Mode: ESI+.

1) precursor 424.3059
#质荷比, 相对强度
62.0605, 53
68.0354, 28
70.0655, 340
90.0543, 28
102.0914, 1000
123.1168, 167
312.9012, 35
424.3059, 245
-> Ion formula C24H42NO5+; adduct and structure open. Observed at 1.7 min.

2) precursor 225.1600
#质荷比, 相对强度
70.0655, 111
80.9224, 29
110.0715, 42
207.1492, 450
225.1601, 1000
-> Ion formula C12H21N2O2+; adduct and structure open. Observed at 2.5 min.

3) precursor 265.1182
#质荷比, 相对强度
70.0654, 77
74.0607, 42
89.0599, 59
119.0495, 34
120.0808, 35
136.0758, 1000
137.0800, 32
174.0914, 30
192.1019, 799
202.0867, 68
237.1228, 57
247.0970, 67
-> Ion formula C13H17N2O4+; adduct and structure open. Likely class: Carboxylic acids and derivatives. Observed at 2.7 min.

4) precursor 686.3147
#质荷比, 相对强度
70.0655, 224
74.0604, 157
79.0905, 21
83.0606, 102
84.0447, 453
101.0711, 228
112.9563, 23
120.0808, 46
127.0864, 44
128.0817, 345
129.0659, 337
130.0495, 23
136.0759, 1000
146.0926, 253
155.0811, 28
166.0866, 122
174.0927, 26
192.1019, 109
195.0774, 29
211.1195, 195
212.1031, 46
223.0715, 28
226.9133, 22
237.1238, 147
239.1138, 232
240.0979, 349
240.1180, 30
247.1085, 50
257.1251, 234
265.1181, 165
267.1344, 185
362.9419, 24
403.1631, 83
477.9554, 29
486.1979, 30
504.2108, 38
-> C32H44N7O10+; most likely C32H43N7O10 as [M+H]+. No structure assigned. Likely class: Polypeptides. Observed at 2.8 min.
Possible structures for C32H43N7O10 [M+H]+ (probability): CC(O)C(NC(=O)C(Cc1ccc(O)cc1)NC(=O)C(CCC(N)=O)NC(=O)C(N)CCC(N)=O)C(=O)NC(Cc1ccccc1)C(=O)O (in silico) (21%); not listed (79%)

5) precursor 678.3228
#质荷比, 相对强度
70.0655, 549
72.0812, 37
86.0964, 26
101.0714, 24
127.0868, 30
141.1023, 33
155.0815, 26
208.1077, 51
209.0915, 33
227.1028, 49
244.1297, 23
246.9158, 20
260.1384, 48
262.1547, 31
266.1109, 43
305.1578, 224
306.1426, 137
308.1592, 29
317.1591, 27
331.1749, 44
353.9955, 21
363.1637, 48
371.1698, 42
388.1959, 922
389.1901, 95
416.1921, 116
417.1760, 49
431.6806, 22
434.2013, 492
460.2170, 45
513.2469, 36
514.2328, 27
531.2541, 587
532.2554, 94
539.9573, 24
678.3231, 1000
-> C32H45N7NaO8+; most likely C32H45N7O8 as [M+Na]+. No structure assigned. Observed at 2.8 min.

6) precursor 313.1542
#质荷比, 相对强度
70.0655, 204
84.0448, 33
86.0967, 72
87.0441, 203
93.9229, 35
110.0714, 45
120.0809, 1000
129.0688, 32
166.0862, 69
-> [M+H]+ of C18H20N2O3: Phe-Phe, NC(Cc1ccccc1)C(=O)NC(Cc1ccccc1)C(=O)O, or an isomer much like it. Likely class: Carboxylic acids and derivatives. Observed at 2.9 min.
Possible structures for C18H20N2O3 [M+H]+ (probability): Phe-Phe, NC(Cc1ccccc1)C(=O)NC(Cc1ccccc1)C(=O)O (91%); not listed (9%)

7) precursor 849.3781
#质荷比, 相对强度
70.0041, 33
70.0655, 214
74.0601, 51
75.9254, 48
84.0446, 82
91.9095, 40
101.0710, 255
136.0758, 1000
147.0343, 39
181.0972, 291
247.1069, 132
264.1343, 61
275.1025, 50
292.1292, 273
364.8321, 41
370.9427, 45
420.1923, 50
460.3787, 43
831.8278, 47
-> C41H53N8O12+; most likely C41H52N8O12 as [M+H]+. No structure assigned. Likely class: Polypeptides. Observed at 3.0 min.
Possible structures for C41H52N8O12 [M+H]+ (probability): CC(O)C(NC(=O)C(Cc1ccc(O)cc1)NC(=O)C(CCC(N)=O)NC(=O)C(CCC(N)=O)NC(=O)C(N)Cc1ccc(O)cc1)C(=O)NC(Cc1ccccc1)C(=O)O (in silico) (17%); not listed (83%)

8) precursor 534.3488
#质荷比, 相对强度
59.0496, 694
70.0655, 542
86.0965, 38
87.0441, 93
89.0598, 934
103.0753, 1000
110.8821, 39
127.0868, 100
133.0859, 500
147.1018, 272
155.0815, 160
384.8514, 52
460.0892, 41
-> Ion formula C23H52NO12+; adduct and structure open. Likely class: Organooxygen compounds. Observed at 3.1 min.

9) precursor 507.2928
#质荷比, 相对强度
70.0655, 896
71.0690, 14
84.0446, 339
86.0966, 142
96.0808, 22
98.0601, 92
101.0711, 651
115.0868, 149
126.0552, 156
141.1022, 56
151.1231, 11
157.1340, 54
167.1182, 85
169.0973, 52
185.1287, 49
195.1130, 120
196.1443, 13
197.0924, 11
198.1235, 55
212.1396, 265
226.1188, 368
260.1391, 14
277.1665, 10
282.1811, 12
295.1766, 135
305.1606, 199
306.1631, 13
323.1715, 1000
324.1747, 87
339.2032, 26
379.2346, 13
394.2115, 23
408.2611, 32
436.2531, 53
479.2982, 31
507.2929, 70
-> C24H39N6O6+; most likely C24H38N6O6 as [M+H]+. No structure assigned. Likely class: Carboxylic acids and derivatives. Observed at 3.2 min.

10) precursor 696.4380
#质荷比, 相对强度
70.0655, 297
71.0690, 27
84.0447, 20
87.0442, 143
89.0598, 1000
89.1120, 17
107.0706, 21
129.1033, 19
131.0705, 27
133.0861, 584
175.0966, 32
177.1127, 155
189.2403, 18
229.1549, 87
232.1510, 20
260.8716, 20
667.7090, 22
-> Ion formula C30H66NO16+; adduct and structure open. Likely class: Organooxygen compounds. Observed at 3.2 min.

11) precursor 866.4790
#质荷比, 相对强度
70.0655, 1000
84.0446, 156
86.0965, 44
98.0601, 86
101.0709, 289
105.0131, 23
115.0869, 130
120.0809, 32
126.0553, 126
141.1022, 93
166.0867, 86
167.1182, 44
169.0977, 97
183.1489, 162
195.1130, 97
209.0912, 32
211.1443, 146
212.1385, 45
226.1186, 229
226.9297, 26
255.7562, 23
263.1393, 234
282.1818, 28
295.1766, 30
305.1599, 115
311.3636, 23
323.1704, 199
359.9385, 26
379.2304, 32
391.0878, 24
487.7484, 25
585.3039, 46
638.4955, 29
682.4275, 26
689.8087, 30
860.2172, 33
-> C43H64N9O10+; most likely C43H63N9O10 as [M+H]+. No structure assigned. Observed at 3.3 min.

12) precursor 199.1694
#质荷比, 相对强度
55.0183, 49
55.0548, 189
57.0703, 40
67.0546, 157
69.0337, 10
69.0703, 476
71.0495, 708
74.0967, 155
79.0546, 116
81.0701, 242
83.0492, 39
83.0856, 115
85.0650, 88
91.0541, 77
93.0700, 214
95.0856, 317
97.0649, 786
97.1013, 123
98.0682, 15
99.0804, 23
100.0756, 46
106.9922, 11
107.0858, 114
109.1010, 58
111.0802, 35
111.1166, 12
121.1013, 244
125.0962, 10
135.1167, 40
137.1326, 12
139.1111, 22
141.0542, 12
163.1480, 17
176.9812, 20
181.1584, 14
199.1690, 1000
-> Ion formula C12H23O2+; adduct and structure open. Observed at 3.5 min.

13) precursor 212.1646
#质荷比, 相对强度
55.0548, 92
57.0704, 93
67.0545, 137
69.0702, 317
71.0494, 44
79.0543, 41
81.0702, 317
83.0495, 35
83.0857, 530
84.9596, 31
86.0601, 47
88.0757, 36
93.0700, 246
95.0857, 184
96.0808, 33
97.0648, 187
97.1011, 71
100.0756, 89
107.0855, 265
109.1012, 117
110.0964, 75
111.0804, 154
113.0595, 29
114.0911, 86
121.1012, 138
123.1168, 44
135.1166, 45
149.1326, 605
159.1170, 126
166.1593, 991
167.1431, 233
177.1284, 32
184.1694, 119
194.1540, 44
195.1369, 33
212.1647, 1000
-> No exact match. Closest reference: Dodecanedioic acid, O=C(O)CCCCCCCCCCC(=O)O ([M+H-H2O]+ 213.1485), shifted by -0.9840 (+HN -O). 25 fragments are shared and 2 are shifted. That gives C12H22NO2+. The formula is firmer than the structure. Observed at 4.0 min.

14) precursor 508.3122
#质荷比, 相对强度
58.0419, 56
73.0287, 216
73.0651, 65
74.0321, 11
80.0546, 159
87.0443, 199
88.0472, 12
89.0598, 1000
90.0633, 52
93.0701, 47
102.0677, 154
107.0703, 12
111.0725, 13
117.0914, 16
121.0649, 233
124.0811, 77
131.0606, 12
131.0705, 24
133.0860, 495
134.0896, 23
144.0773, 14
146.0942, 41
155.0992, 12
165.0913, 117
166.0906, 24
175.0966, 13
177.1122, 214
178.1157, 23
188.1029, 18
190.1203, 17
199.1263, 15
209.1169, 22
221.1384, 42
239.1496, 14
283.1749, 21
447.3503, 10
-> C24H46NO10+; most likely C24H42O10 as [M+NH4]+. No structure assigned. Likely class: Phenol ethers. Observed at 4.2 min.
Possible structures for C24H42O10 [M+NH4]+ (probability): OCCOCCOCCOCCOCCOCCOCCOCCOCCOc1ccccc1 (47%); not listed (53%)

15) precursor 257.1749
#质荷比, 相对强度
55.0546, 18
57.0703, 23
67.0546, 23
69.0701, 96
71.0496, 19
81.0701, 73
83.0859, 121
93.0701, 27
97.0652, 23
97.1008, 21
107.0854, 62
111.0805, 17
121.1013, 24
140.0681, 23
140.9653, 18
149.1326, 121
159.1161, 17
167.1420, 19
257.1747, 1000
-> Ion formula C14H25O4+; adduct and structure open. Observed at 4.6 min.
Possible structures (probability): 12-(2-hydroxyethoxy)-12-oxododecanoic acid, O=C(O)CCCCCCCCCCC(=O)OCCO as [M+H-H2O]+ (in silico) (7%); 1,4-dioxacyclohexadecane-5,16-dione, O=C1CCCCCCCCCCC(=O)OCCO1 as [M+H]+ (7%); not listed (86%)

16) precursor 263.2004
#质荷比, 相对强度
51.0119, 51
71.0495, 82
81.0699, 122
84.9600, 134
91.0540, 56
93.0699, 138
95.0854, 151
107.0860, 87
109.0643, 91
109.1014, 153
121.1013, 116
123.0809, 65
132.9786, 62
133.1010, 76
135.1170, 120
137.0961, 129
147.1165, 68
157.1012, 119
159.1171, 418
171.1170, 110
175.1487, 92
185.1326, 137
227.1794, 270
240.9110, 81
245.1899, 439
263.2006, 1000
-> Ion formula C17H27O2+; adduct and structure open. Observed at 4.7 min.

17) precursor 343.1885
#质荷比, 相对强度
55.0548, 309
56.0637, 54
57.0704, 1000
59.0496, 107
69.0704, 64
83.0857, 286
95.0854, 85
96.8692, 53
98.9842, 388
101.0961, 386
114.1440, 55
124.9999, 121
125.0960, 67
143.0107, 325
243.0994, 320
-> C14H32O7P+; most likely C14H31O7P as [M+H]+. No structure assigned. Likely class: Organic phosphoric acids and derivatives. Observed at 4.7 min.
Possible structures for C14H31O7P [M+H]+ (probability): bis(2-butoxyethyl) 2-hydroxyethyl phosphate, CCCCOCCOP(=O)(OCCO)OCCOCCCC (30%); CCCCOCCOCCOP(=O)(O)OCCOCCCC (in silico) (11%); not listed (59%)

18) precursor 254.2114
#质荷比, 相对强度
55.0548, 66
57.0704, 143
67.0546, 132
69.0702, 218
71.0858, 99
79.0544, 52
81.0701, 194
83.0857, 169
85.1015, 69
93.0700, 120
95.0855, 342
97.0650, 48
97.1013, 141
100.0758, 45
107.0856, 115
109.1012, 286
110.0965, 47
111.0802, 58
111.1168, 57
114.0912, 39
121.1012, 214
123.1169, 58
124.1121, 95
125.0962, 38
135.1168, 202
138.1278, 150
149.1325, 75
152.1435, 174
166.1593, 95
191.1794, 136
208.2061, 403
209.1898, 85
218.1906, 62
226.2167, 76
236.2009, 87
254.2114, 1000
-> Ion formula C15H28NO2+; adduct and structure open. Observed at 5.0 min.

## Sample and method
Source: Homo sapiens
Mass spectrometer: Q Exactive
Extract: 80% methanol
Material: saliva
Time: 12:00 h
Study: SEED - Saliva Dataset
Repository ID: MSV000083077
